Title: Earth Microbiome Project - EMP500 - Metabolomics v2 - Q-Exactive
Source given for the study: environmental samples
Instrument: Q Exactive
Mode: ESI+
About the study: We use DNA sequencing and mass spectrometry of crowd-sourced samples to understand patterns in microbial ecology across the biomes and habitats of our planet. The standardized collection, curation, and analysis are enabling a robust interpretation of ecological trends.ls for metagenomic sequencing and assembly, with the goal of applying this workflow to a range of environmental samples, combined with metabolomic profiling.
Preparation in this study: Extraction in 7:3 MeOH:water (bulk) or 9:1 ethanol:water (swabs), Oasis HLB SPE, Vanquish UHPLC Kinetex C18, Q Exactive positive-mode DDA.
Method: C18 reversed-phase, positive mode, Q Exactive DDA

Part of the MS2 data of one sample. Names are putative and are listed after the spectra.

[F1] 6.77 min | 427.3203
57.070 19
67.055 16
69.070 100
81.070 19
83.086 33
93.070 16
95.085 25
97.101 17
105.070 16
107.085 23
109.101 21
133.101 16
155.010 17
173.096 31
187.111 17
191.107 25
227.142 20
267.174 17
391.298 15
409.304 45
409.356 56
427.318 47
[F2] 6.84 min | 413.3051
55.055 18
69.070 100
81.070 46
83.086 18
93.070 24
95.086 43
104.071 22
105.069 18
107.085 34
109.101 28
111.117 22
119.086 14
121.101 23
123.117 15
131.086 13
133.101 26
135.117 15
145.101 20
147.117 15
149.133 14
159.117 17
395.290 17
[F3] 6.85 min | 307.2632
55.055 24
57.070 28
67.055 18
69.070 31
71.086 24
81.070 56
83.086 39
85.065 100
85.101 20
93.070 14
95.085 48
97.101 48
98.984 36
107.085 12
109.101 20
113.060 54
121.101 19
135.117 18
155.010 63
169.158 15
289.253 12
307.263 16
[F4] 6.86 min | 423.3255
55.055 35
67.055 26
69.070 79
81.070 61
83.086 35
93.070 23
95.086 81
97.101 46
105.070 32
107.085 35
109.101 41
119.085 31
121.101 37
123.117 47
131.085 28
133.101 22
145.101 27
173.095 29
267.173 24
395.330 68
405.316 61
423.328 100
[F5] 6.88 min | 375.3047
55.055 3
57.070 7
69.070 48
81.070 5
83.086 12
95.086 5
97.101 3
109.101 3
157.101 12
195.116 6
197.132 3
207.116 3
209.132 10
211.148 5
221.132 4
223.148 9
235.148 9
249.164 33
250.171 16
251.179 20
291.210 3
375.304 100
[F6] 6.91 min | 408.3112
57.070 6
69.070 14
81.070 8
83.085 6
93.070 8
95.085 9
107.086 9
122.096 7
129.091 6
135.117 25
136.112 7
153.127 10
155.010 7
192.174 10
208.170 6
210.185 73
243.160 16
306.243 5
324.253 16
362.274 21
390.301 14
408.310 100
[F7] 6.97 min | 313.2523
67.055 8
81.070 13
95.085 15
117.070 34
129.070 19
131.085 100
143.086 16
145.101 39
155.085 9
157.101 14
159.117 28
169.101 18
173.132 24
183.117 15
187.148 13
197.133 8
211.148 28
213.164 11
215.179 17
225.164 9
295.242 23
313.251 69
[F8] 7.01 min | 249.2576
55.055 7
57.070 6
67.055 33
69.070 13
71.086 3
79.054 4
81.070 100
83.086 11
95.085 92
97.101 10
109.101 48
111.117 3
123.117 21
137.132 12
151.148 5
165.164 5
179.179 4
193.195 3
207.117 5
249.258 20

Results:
F1 (427.3203): The ion is C28H43O3+. Class: Steroids and steroid derivatives.
Peak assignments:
  57.070: C4H9+
  67.055: C5H7+
  69.070: C5H9+
  81.070: C6H9+
  83.086: C6H11+
  93.070: C7H9+
  95.085: C7H11+
  97.101: C7H13+
  105.070: C8H9+
  107.085: C8H11+
  109.101: C8H13+
  133.101: C10H13+
  173.096: C12H13O+
  187.111: C13H15O+
  191.107: C12H15O2+
  267.174: C19H23O+
  391.298: C28H39O+ loss of 2 H2O
  427.318: precursor
F2 (413.3051): The ion is C27H41O3+. Class: Steroids and steroid derivatives.
Peak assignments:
  55.055: C4H7+
  69.070: C5H9+
  81.070: C6H9+
  83.086: C6H11+
  93.070: C7H9+
  95.086: C7H11+
  105.069: C8H9+
  107.085: C8H11+
  109.101: C8H13+
  111.117: C8H15+
  119.086: C9H11+
  123.117: C9H15+
  131.086: C10H11+
  133.101: C10H13+
  135.117: C10H15+
  145.101: C11H13+
  147.117: C11H15+
  149.133: C11H17+
  159.117: C12H15+
F3 (307.2632): The ion is C20H35O2+.
Peak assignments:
  55.055: C4H7+
  57.070: C4H9+
  67.055: C5H7+
  69.070: C5H9+
  71.086: C5H11+
  81.070: C6H9+
  83.086: C6H11+
  85.065: C5H9O+
  85.101: C6H13+
  93.070: C7H9+
  95.085: C7H11+
  97.101: C7H13+
  107.085: C8H11+
  109.101: C8H13+
  113.060: C6H9O2+
  135.117: C10H15+
  169.158: C11H21O+
  289.253: C20H33O+ loss of H2O
  307.263: precursor
F4 (423.3255): The ion is C29H43O2+. Class: Steroids and steroid derivatives.
Peak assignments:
  55.055: C4H7+
  67.055: C5H7+
  69.070: C5H9+
  81.070: C6H9+
  83.086: C6H11+
  93.070: C7H9+
  95.086: C7H11+
  97.101: C7H13+
  105.070: C8H9+
  107.085: C8H11+
  109.101: C8H13+
  119.085: C9H11+
  123.117: C9H15+
  131.085: C10H11+
  133.101: C10H13+
  145.101: C11H13+
  173.095: C12H13O+
  395.330: C28H43O+ loss of CO
  405.316: C29H41O+ loss of H2O
  423.328: precursor
F5 (375.3047): The ion is C28H39+.
Peak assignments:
  55.055: C4H7+
  57.070: C4H9+
  69.070: C5H9+
  81.070: C6H9+
  83.086: C6H11+
  95.086: C7H11+
  97.101: C7H13+
  109.101: C8H13+
  157.101: C12H13+
  195.116: C15H15+
  197.132: C15H17+
  207.116: C16H15+
  209.132: C16H17+
  211.148: C16H19+
  221.132: C17H17+
  223.148: C17H19+
  235.148: C18H19+
  249.164: C19H21+
  250.171: C19H22+•
  251.179: C19H23+
  291.210: C22H27+ loss of C6H12
  375.304: precursor
F6 (408.3112): The ion is C24H42NO4+.
Peak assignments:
  57.070: C4H9+
  69.070: C5H9+
  81.070: C6H9+
  83.085: C6H11+
  93.070: C7H9+
  95.085: C7H11+
  107.086: C8H11+
  122.096: C8H12N+
  129.091: C7H13O2+
  135.117: C10H15+
  136.112: C9H14N+
  153.127: C10H17O+
  192.174: C13H22N+
  208.170: C13H22NO+
  210.185: C13H24NO+
  243.160: C13H23O4+
  306.243: C19H32NO2+
  324.253: C19H34NO3+ loss of C5H8O
  390.301: C24H40NO3+ loss of H2O
  408.310: precursor
F7 (313.2523): The ion is C22H33O+.
Peak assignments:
  67.055: C5H7+
  81.070: C6H9+
  95.085: C7H11+
  117.070: C9H9+
  129.070: C10H9+
  131.085: C10H11+
  143.086: C11H11+
  145.101: C11H13+
  155.085: C12H11+
  157.101: C12H13+
  159.117: C12H15+
  169.101: C13H13+
  173.132: C13H17+
  183.117: C14H15+
  187.148: C14H19+
  197.133: C15H17+
  211.148: C16H19+
  213.164: C16H21+
  215.179: C16H23+ loss of C6H10O
  225.164: C17H21+ loss of C5H12O
  295.242: C22H31+ loss of H2O
  313.251: precursor
F8 (249.2576): The ion is C18H33+.
Peak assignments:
  55.055: C4H7+
  57.070: C4H9+
  67.055: C5H7+
  69.070: C5H9+
  79.054: C6H7+
  81.070: C6H9+
  83.086: C6H11+
  95.085: C7H11+
  97.101: C7H13+
  109.101: C8H13+
  123.117: C9H15+
  137.132: C10H17+
  151.148: C11H19+ loss of C7H14
  165.164: C12H21+ loss of C6H12
  179.179: C13H23+ loss of C5H10
  249.258: precursor
